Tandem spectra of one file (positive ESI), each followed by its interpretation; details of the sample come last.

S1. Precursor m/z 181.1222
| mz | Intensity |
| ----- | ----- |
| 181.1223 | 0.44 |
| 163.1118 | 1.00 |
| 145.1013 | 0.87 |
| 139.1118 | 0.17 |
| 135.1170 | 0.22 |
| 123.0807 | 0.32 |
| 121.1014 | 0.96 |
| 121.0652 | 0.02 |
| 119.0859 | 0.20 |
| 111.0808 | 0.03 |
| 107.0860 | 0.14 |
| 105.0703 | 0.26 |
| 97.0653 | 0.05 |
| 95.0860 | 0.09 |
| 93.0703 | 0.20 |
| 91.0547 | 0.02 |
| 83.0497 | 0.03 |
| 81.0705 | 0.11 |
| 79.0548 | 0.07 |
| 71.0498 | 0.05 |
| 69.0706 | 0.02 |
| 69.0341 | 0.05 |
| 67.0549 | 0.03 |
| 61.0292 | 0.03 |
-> The ion is C11H17O2+. Eluted at 569 s.
Peak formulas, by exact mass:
- 181.1223 C11H17O2+ precursor
- 163.1118 C11H15O+ (H2O lost)
- 145.1013 C11H13+ (2 H2O lost)
- 139.1118 C9H15O+ (C2H2O lost)
- 135.1170 C10H15+ (CH2O2 lost)
- 123.0807 C8H11O+ (C3H6O lost)
- 121.1014 C9H13+ (C2H4O2 lost)
- 119.0859 C9H11+ (C2H6O2 lost)
- 107.0860 C8H11+ (C3H6O2 lost)
- 105.0703 C8H9+ (C3H8O2 lost)
- 97.0653 C6H9O+ (C5H8O lost)
- 95.0860 C7H11+ (C4H6O2 lost)
- 93.0703 C7H9+ (C4H8O2 lost)
- 81.0705 C6H9+ (C5H8O2 lost)
- 79.0548 C6H7+ (C5H10O2 lost)
- 71.0498 C4H7O+ (C7H10O lost)
- 69.0341 C4H5O+ (C7H12O lost)

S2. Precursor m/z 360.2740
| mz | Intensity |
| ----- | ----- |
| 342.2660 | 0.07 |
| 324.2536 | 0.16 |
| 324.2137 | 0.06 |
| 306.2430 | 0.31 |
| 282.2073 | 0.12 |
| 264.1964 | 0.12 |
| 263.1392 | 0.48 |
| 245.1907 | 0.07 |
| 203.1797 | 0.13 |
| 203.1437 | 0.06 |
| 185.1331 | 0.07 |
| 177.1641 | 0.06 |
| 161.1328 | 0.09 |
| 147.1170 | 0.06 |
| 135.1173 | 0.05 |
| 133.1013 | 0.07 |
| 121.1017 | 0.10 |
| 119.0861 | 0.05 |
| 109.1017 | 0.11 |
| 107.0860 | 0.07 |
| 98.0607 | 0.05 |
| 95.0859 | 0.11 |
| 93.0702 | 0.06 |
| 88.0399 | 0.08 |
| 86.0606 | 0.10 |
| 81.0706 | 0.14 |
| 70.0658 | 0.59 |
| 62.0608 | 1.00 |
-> Likely formula C19H37NO5 ([M+H]+, ion C19H38NO5+). Eluted at 569 s.
Peak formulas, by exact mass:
- 342.2660 C19H36NO4+ (H2O lost)
- 282.2073 C16H28NO3+ (C3H10O2 lost)
- 264.1964 C16H26NO2+ (C3H12O3 lost)
- 245.1907 C17H25O+ (C2H13NO4 lost)
- 185.1331 C14H17+ (C5H21NO5 lost)
- 177.1641 C13H21+ (C6H17NO5 lost)
- 161.1328 C12H17+ (C7H21NO5 lost)
- 147.1170 C11H15+
- 135.1173 C10H15+
- 133.1013 C10H13+
- 121.1017 C9H13+
- 119.0861 C9H11+
- 109.1017 C8H13+
- 107.0860 C8H11+
- 98.0607 C5H8NO+
- 95.0859 C7H11+
- 93.0702 C7H9+
- 88.0399 C3H6NO2+
- 86.0606 C4H8NO+
- 81.0706 C6H9+
- 70.0658 C4H8N+
- 62.0608 C2H8NO+

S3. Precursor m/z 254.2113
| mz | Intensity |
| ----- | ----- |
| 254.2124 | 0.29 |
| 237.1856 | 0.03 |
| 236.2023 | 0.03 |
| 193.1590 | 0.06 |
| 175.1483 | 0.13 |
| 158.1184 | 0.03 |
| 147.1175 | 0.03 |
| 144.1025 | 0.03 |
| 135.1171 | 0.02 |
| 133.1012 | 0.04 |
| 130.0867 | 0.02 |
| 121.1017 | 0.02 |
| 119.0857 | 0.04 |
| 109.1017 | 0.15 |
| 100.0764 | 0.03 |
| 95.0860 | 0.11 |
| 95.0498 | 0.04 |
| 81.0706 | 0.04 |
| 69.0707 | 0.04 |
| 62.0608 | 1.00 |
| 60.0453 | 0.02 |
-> [M+H]+ of NAE 13:2, C15H27NO2 (rule-based lipid annotation). Eluted at 571 s.
Peak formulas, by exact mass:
- 254.2124 C15H28NO2+ precursor
- 193.1590 C13H21O+ (C2H7NO lost)
- 175.1483 C13H19+ (C2H9NO2 lost)
- 119.0857 C9H11+ (C6H17NO2 lost)
- 109.1017 C8H13+ (C7H15NO2 lost)
- 95.0860 C7H11+ (C8H17NO2 lost)
- 62.0608 C2H8NO+ (C13H20O lost)

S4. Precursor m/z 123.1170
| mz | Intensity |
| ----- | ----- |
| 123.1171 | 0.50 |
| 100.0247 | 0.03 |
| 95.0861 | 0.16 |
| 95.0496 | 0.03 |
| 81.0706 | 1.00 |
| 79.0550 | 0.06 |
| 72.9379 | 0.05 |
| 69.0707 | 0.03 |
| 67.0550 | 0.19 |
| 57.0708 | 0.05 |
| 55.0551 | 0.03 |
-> The ion is C9H15+. Eluted at 573 s.
Peak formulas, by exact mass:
- 123.1171 C9H15+ precursor
- 95.0861 C7H11+ (C2H4 lost)
- 81.0706 C6H9+ (C3H6 lost)
- 79.0550 C6H7+ (C3H8 lost)
- 67.0550 C5H7+ (C4H8 lost)
- 57.0708 C4H9+ (C5H6 lost)

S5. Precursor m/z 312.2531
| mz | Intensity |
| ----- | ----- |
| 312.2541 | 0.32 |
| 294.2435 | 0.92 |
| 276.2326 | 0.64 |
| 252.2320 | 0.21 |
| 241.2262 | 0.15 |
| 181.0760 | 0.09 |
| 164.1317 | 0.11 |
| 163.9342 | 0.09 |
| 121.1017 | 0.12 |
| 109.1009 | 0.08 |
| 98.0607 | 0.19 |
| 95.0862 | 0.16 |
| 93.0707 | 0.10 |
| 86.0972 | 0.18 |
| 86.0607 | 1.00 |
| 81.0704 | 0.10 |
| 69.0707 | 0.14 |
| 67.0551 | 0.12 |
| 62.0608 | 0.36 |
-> The ion is C18H34NO3+. Eluted at 573 s.
Peak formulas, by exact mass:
- 312.2541 C18H34NO3+ precursor
- 294.2435 C18H32NO2+ (H2O lost)
- 276.2326 C18H30NO+ (2 H2O lost)
- 121.1017 C9H13+ (C9H21NO3 lost)
- 109.1009 C8H13+
- 98.0607 C5H8NO+
- 95.0862 C7H11+
- 93.0707 C7H9+
- 86.0972 C5H12N+
- 86.0607 C4H8NO+
- 81.0704 C6H9+
- 69.0707 C5H9+
- 67.0551 C5H7+
- 62.0608 C2H8NO+

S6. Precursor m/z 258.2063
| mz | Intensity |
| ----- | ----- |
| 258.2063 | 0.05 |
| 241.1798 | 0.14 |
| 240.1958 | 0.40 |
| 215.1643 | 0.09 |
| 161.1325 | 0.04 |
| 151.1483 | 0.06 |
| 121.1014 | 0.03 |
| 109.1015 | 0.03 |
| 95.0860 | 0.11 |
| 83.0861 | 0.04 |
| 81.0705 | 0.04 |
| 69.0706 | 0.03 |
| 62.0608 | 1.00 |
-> Likely formula C14H27NO3 ([M+H]+, ion C14H28NO3+). Class: Organonitrogen compounds. Eluted at 575 s.
Ranked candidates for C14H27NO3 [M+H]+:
- CCC(=O)CCCCCCCCC(=O)NCCO (in silico) 0.15
- CC(=O)CCCCCCCCCC(=O)NCCO (in silico) 0.04
- other 0.81
Peak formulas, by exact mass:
- 258.2063 C14H28NO3+ precursor
- 215.1643 C12H23O3+ (C2H5N lost)
- 151.1483 C11H19+ (C3H9NO3 lost)
- 95.0860 C7H11+ (C7H17NO3 lost)
- 83.0861 C6H11+ (C8H17NO3 lost)
- 81.0705 C6H9+ (C8H19NO3 lost)
- 62.0608 C2H8NO+ (C12H20O2 lost)

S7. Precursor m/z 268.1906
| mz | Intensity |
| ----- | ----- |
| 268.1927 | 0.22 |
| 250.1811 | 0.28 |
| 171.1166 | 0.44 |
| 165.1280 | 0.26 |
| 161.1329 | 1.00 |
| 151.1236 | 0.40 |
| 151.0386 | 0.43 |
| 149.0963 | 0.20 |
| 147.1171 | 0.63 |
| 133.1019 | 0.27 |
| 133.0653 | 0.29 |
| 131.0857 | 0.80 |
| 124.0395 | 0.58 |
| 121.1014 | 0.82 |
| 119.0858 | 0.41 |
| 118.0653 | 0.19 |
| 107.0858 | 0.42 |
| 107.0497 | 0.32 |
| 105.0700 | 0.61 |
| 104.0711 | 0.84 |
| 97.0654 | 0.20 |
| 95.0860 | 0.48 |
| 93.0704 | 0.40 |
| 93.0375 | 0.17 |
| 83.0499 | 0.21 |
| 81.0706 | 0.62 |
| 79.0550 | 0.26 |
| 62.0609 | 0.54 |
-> The ion is C15H26NO3+. Eluted at 576 s.
Peak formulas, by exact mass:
- 268.1927 C15H26NO3+ precursor
- 250.1811 C15H24NO2+ (H2O lost)
- 171.1166 C13H15+ (C2H11NO3 lost)
- 165.1280 C11H17O+ (C4H9NO2 lost)
- 161.1329 C12H17+ (C3H9NO3 lost)
- 149.0963 C10H13O+ (C5H13NO2 lost)
- 147.1171 C11H15+ (C4H11NO3 lost)
- 133.1019 C10H13+ (C5H13NO3 lost)
- 133.0653 C9H9O+ (C6H17NO2 lost)
- 131.0857 C10H11+ (C5H15NO3 lost)
- 124.0395 C6H6NO2+ (C9H20O lost)
- 121.1014 C9H13+ (C6H13NO3 lost)
- 119.0858 C9H11+ (C6H15NO3 lost)
- 118.0653 C8H8N+ (C7H18O3 lost)
- 107.0858 C8H11+ (C7H15NO3 lost)
- 107.0497 C7H7O+ (C8H19NO2 lost)
- 105.0700 C8H9+ (C7H17NO3 lost)
- 104.0711 C4H10NO2+ (C11H16O lost)
- 97.0654 C6H9O+ (C9H17NO2 lost)
- 95.0860 C7H11+ (C8H15NO3 lost)
- 93.0704 C7H9+ (C8H17NO3 lost)
- 83.0499 C5H7O+ (C10H19NO2 lost)
- 81.0706 C6H9+ (C9H17NO3 lost)
- 79.0550 C6H7+ (C9H19NO3 lost)
- 62.0609 C2H8NO+

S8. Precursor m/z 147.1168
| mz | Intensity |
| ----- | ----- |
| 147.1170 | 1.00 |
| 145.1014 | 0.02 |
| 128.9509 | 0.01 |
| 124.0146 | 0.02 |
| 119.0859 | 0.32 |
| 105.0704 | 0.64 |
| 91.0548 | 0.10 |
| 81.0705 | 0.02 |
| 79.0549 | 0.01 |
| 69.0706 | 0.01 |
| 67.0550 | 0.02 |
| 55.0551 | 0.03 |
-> The ion is C11H15+. Eluted at 580 s.
Peak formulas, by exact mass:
- 147.1170 C11H15+ precursor
- 119.0859 C9H11+ (C2H4 lost)
- 105.0704 C8H9+ (C3H6 lost)
- 91.0548 C7H7+ (C4H8 lost)
- 55.0551 C4H7+ (C7H8 lost)

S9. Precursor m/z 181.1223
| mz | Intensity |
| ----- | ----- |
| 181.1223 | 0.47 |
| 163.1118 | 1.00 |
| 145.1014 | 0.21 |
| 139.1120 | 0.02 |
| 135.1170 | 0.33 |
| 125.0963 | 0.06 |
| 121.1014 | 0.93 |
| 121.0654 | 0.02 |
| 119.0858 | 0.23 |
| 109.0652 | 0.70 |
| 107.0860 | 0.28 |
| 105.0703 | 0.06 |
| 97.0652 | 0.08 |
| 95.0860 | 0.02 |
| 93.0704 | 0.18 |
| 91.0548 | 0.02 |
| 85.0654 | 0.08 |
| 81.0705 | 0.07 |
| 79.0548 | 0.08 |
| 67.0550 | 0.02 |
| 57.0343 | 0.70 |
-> The ion is C11H17O2+. Eluted at 580 s.
Peak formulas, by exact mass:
- 181.1223 C11H17O2+ precursor
- 163.1118 C11H15O+ (H2O lost)
- 145.1014 C11H13+ (2 H2O lost)
- 135.1170 C10H15+ (CH2O2 lost)
- 125.0963 C8H13O+ (C3H4O lost)
- 121.1014 C9H13+ (C2H4O2 lost)
- 119.0858 C9H11+ (C2H6O2 lost)
- 109.0652 C7H9O+ (C4H8O lost)
- 107.0860 C8H11+ (C3H6O2 lost)
- 105.0703 C8H9+ (C3H8O2 lost)
- 97.0652 C6H9O+ (C5H8O lost)
- 93.0704 C7H9+ (C4H8O2 lost)
- 85.0654 C5H9O+ (C6H8O lost)
- 81.0705 C6H9+ (C5H8O2 lost)
- 79.0548 C6H7+ (C5H10O2 lost)
- 57.0343 C3H5O+ (C8H12O lost)

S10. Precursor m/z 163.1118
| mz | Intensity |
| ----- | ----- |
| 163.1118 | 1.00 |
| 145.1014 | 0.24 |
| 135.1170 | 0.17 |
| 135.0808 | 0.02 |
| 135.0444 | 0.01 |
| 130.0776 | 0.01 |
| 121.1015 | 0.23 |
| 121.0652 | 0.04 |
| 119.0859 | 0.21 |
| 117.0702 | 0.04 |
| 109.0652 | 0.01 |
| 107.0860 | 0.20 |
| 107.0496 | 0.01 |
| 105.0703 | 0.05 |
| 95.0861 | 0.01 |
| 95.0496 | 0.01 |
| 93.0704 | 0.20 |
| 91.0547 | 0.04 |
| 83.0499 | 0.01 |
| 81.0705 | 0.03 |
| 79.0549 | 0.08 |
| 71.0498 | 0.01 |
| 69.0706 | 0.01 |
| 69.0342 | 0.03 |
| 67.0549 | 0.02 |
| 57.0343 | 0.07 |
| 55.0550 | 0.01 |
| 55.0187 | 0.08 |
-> Level 3: related to the [M+H-2H2O]+ ion of Dihydrojasmonic Acid, CCCCCC1C(=O)CCC1CC(=O)O, with -CH2 (-14.0157 Da). Ion formula C11H15O+. The formula is firmer than the structure. May be an in-source fragment of S9. Eluted at 581 s.
Peak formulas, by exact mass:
- 163.1118 C11H15O+ precursor
- 145.1014 C11H13+ (H2O lost)
- 135.1170 C10H15+ (CO lost)
- 135.0808 C9H11O+ (C2H4 lost)
- 121.1015 C9H13+ (C2H2O lost)
- 121.0652 C8H9O+ (C3H6 lost)
- 119.0859 C9H11+ (C2H4O lost)
- 117.0702 C9H9+ (C2H6O lost)
- 109.0652 C7H9O+ (C4H6 lost)
- 107.0860 C8H11+ (C3H4O lost)
- 107.0496 C7H7O+ (C4H8 lost)
- 105.0703 C8H9+ (C3H6O lost)
- 95.0861 C7H11+ (C4H4O lost)
- 95.0496 C6H7O+ (C5H8 lost)
- 93.0704 C7H9+ (C4H6O lost)
- 91.0547 C7H7+ (C4H8O lost)
- 83.0499 C5H7O+ (C6H8 lost)
- 81.0705 C6H9+ (C5H6O lost)
- 79.0549 C6H7+ (C5H8O lost)
- 71.0498 C4H7O+ (C7H8 lost)
- 69.0706 C5H9+ (C6H6O lost)
- 69.0342 C4H5O+ (C7H10 lost)
- 67.0549 C5H7+ (C6H8O lost)
- 57.0343 C3H5O+ (C8H10 lost)
- 55.0550 C4H7+ (C7H8O lost)
- 55.0187 C3H3O+ (C8H12 lost)

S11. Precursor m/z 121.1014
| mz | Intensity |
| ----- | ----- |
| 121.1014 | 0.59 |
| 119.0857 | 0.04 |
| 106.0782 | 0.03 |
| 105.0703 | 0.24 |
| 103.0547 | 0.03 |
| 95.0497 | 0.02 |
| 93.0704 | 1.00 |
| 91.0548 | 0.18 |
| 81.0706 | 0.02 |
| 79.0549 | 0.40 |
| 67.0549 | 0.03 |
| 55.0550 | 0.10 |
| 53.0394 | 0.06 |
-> The ion is C9H13+. Eluted at 582 s.
Peak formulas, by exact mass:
- 121.1014 C9H13+ precursor
- 105.0703 C8H9+ (CH4 lost)
- 93.0704 C7H9+ (C2H4 lost)
- 91.0548 C7H7+ (C2H6 lost)
- 79.0549 C6H7+ (C3H6 lost)
- 55.0550 C4H7+ (C5H6 lost)
- 53.0394 C4H5+ (C5H8 lost)

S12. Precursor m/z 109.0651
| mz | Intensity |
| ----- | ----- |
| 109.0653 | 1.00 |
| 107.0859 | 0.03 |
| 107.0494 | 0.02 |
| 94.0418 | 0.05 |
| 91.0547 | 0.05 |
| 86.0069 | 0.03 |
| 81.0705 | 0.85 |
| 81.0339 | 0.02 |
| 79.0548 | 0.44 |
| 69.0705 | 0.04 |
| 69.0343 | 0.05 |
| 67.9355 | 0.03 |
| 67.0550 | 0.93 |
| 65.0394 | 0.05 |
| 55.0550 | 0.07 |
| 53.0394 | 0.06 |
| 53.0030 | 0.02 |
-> The ion is C7H9O+. Eluted at 582 s.
Peak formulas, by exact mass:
- 109.0653 C7H9O+ precursor
- 91.0547 C7H7+ (H2O lost)
- 81.0705 C6H9+ (CO lost)
- 79.0548 C6H7+ (CH2O lost)
- 69.0343 C4H5O+ (C3H4 lost)
- 67.0550 C5H7+ (C2H2O lost)
- 65.0394 C5H5+ (C2H4O lost)
- 55.0550 C4H7+ (C3H2O lost)
- 53.0394 C4H5+ (C3H4O lost)

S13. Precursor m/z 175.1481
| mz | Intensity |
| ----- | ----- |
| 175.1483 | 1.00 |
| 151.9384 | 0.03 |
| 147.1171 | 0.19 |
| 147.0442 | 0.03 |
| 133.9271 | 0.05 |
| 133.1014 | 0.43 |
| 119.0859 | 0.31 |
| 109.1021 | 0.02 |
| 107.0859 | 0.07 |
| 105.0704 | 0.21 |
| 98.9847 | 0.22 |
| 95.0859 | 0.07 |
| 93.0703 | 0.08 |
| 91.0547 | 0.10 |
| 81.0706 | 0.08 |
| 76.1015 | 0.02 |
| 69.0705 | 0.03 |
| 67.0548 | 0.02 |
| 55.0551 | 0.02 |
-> The ion is C13H19+. Eluted at 583 s.
Ranked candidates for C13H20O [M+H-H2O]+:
- Ionone, CC(=O)C=CC1C(C)=CCCC1(C)C 0.10
- 2,4,7-Tridecatrienal, CCCCCC=CCC=CC=CC=O 0.06
- CCC=CC=CC=CC=CC(O)CC (in silico) 0.04
- 6-prop-1-en-2-yl-2,3,4,4a,5,6,7,8-octahydronaphthalen-2-ol, C=C(C)C1CCC2=CC(O)CCC2C1 0.04
- C=CC=CCC(O)C=CC=CCCC (in silico) 0.03
- other 0.73
Peak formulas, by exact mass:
- 175.1483 C13H19+ precursor
- 147.1171 C11H15+ (C2H4 lost)
- 133.1014 C10H13+ (C3H6 lost)
- 119.0859 C9H11+ (C4H8 lost)
- 109.1021 C8H13+ (C5H6 lost)
- 107.0859 C8H11+ (C5H8 lost)
- 105.0704 C8H9+ (C5H10 lost)
- 95.0859 C7H11+ (C6H8 lost)
- 93.0703 C7H9+ (C6H10 lost)
- 91.0547 C7H7+ (C6H12 lost)
- 81.0706 C6H9+ (C7H10 lost)
- 69.0705 C5H9+ (C8H10 lost)
- 67.0548 C5H7+ (C8H12 lost)

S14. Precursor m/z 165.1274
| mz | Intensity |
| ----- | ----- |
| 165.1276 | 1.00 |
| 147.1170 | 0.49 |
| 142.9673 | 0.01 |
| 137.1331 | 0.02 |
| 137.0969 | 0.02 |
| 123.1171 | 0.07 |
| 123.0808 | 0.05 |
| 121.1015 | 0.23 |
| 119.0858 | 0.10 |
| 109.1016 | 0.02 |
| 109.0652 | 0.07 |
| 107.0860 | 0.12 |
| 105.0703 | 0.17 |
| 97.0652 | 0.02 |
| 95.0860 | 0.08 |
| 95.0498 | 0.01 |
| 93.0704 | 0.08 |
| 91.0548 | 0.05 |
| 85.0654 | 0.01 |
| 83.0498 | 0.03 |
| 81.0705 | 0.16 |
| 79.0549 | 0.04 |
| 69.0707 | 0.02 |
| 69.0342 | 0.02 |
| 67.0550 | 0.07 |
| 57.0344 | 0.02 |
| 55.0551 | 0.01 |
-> The ion is C11H17O+. Class: Organooxygen compounds. Eluted at 584 s.
Peak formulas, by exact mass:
- 165.1276 C11H17O+ precursor
- 147.1170 C11H15+ (H2O lost)
- 137.1331 C10H17+ (CO lost)
- 123.1171 C9H15+ (C2H2O lost)
- 123.0808 C8H11O+ (C3H6 lost)
- 121.1015 C9H13+ (C2H4O lost)
- 119.0858 C9H11+ (C2H6O lost)
- 109.0652 C7H9O+ (C4H8 lost)
- 107.0860 C8H11+ (C3H6O lost)
- 105.0703 C8H9+ (C3H8O lost)
- 95.0860 C7H11+ (C4H6O lost)
- 93.0704 C7H9+ (C4H8O lost)
- 91.0548 C7H7+ (C4H10O lost)
- 83.0498 C5H7O+ (C6H10 lost)
- 81.0705 C6H9+ (C5H8O lost)
- 79.0549 C6H7+ (C5H10O lost)
- 69.0342 C4H5O+ (C7H12 lost)
- 67.0550 C5H7+ (C6H10O lost)

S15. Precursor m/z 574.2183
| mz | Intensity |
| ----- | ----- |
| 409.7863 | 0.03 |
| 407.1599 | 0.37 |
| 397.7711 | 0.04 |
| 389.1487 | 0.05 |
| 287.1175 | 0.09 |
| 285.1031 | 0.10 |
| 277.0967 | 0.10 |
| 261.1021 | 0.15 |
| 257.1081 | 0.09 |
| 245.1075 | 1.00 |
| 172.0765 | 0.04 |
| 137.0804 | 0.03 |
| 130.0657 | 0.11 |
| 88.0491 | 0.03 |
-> No confident match or formula. Eluted at 585 s.

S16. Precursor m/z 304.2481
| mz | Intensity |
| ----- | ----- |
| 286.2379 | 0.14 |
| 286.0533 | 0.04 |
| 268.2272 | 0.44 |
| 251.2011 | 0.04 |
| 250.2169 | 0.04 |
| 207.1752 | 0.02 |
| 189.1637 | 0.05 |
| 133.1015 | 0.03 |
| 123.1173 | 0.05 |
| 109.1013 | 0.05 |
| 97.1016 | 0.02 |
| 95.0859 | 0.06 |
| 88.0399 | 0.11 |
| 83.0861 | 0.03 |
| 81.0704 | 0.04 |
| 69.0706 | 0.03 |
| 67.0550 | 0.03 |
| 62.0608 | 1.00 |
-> Likely formula C16H33NO4 ([M+H]+, ion C16H34NO4+). Eluted at 585 s.
Peak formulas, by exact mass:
- 286.2379 C16H32NO3+ (H2O lost)
- 250.2169 C16H28NO+ (3 H2O lost)
- 189.1637 C14H21+ (C2H13NO4 lost)
- 123.1173 C9H15+ (C7H19NO4 lost)
- 109.1013 C8H13+ (C8H21NO4 lost)
- 95.0859 C7H11+
- 88.0399 C3H6NO2+
- 81.0704 C6H9+
- 62.0608 C2H8NO+

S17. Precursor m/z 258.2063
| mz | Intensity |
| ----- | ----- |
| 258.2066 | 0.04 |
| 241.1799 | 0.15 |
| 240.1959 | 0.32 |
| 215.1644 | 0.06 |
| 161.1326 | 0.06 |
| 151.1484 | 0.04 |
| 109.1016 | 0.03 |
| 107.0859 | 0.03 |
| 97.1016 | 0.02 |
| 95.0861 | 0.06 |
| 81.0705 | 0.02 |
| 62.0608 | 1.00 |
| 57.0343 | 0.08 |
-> Likely formula C14H27NO3 ([M+H]+, ion C14H28NO3+). Eluted at 586 s.
Ranked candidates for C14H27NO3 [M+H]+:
- CCC(=O)CCCCCCCCC(=O)NCCO (in silico) 0.15
- CC(=O)CCCCCCCCCC(=O)NCCO (in silico) 0.04
- other 0.81
Peak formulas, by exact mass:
- 258.2066 C14H28NO3+ precursor
- 241.1799 C14H25O3+ (NH3 lost)
- 240.1959 C14H26NO2+ (H2O lost)
- 215.1644 C12H23O3+ (C2H5N lost)
- 161.1326 C12H17+ (C2H11NO3 lost)
- 151.1484 C11H19+ (C3H9NO3 lost)
- 95.0861 C7H11+ (C7H17NO3 lost)
- 62.0608 C2H8NO+ (C12H20O2 lost)
- 57.0343 C3H5O+

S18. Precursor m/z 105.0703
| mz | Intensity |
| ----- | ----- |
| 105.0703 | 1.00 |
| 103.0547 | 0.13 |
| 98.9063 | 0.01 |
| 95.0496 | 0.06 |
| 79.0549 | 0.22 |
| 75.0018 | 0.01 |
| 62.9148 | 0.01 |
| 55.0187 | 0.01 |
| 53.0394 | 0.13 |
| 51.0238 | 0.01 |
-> The ion is C8H9+. Eluted at 586 s.
Peak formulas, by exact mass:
- 105.0703 C8H9+ precursor
- 79.0549 C6H7+ (C2H2 lost)
- 53.0394 C4H5+ (C4H4 lost)
- 51.0238 C4H3+ (C4H6 lost)

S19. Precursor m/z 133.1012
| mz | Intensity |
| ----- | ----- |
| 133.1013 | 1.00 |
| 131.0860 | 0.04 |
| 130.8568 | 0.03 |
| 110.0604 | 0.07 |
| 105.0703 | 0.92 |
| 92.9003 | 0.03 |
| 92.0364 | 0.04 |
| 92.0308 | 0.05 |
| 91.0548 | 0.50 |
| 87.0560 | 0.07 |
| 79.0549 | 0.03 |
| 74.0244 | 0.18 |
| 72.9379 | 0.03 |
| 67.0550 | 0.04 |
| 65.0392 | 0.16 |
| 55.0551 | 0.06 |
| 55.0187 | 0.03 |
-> The ion is C10H13+. Eluted at 587 s.
Peak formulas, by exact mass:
- 133.1013 C10H13+ precursor
- 105.0703 C8H9+ (C2H4 lost)
- 91.0548 C7H7+ (C3H6 lost)
- 65.0392 C5H5+ (C5H8 lost)
- 55.0551 C4H7+ (C6H6 lost)

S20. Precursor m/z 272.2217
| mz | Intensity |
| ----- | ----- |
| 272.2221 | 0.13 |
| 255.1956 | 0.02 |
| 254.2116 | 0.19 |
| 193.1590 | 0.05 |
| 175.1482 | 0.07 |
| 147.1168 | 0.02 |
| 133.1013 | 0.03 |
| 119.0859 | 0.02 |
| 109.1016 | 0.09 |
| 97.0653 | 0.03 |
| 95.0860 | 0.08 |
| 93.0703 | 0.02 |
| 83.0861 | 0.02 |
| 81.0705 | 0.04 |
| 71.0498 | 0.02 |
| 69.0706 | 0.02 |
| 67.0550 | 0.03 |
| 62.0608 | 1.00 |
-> Likely formula C15H29NO3 ([M+H]+, ion C15H30NO3+). Eluted at 590 s.
Ranked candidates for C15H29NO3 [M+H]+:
- CC(=O)CCCCCCCCCCC(=O)NCCO (in silico) 0.14
- other 0.86
Peak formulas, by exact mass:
- 272.2221 C15H30NO3+ precursor
- 254.2116 C15H28NO2+ (H2O lost)
- 193.1590 C13H21O+ (C2H9NO2 lost)
- 175.1482 C13H19+ (C2H11NO3 lost)
- 109.1016 C8H13+ (C7H17NO3 lost)
- 95.0860 C7H11+ (C8H19NO3 lost)
- 62.0608 C2H8NO+

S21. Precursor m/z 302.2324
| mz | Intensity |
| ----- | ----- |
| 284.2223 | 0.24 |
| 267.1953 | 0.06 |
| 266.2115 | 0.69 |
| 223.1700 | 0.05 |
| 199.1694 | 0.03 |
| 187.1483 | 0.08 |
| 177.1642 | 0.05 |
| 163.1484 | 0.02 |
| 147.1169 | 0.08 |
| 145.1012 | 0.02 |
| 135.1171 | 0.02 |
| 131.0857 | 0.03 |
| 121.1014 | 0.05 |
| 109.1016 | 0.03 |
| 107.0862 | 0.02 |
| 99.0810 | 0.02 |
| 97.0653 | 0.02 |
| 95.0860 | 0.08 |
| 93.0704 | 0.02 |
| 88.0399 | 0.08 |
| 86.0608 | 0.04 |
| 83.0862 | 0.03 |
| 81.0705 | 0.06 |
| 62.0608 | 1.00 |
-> Likely formula C16H31NO4 ([M+H]+, ion C16H32NO4+). Eluted at 592 s.
Peak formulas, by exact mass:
- 284.2223 C16H30NO3+ (H2O lost)
- 223.1700 C14H23O2+ (C2H9NO2 lost)
- 187.1483 C14H19+ (C2H13NO4 lost)
- 177.1642 C13H21+ (C3H11NO4 lost)
- 147.1169 C11H15+ (C5H17NO4 lost)
- 121.1014 C9H13+ (C7H19NO4 lost)
- 95.0860 C7H11+
- 88.0399 C3H6NO2+
- 81.0705 C6H9+
- 62.0608 C2H8NO+

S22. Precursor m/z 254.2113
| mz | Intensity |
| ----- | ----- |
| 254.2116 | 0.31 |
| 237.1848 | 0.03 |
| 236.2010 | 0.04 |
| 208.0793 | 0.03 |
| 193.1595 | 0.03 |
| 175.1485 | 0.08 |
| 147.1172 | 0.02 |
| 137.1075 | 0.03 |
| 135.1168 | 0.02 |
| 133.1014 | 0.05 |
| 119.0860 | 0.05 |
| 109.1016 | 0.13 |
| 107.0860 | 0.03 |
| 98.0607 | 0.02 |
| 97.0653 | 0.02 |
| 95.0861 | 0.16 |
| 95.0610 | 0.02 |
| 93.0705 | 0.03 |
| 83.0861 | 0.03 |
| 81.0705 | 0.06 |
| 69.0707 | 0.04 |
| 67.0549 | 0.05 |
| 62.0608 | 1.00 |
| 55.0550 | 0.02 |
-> N-acylethanolamine; NAE 13:2; C15H27NO2; [M+H]+. Co-elutes with S20, which gives this ion as a fragment: possibly formed in the source. Eluted at 592 s.
Peak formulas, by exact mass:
- 254.2116 C15H28NO2+ precursor
- 236.2010 C15H26NO+ (H2O lost)
- 175.1485 C13H19+ (C2H9NO2 lost)
- 133.1014 C10H13+ (C5H15NO2 lost)
- 119.0860 C9H11+ (C6H17NO2 lost)
- 109.1016 C8H13+ (C7H15NO2 lost)
- 95.0861 C7H11+ (C8H17NO2 lost)
- 81.0705 C6H9+ (C9H19NO2 lost)
- 69.0707 C5H9+ (C10H19NO2 lost)
- 67.0549 C5H7+ (C10H21NO2 lost)
- 62.0608 C2H8NO+ (C13H20O lost)

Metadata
Sample origin: Caenorhabditis elegans
Mass spectrometer: Q Exactive HF
Preparation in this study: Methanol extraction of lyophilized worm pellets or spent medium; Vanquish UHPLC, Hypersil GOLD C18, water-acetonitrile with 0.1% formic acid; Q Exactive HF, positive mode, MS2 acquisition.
Genotype: glo-1 null mutant
Material: spent medium (exo-metabolome)
Method: MS2 acquisition: top5
Data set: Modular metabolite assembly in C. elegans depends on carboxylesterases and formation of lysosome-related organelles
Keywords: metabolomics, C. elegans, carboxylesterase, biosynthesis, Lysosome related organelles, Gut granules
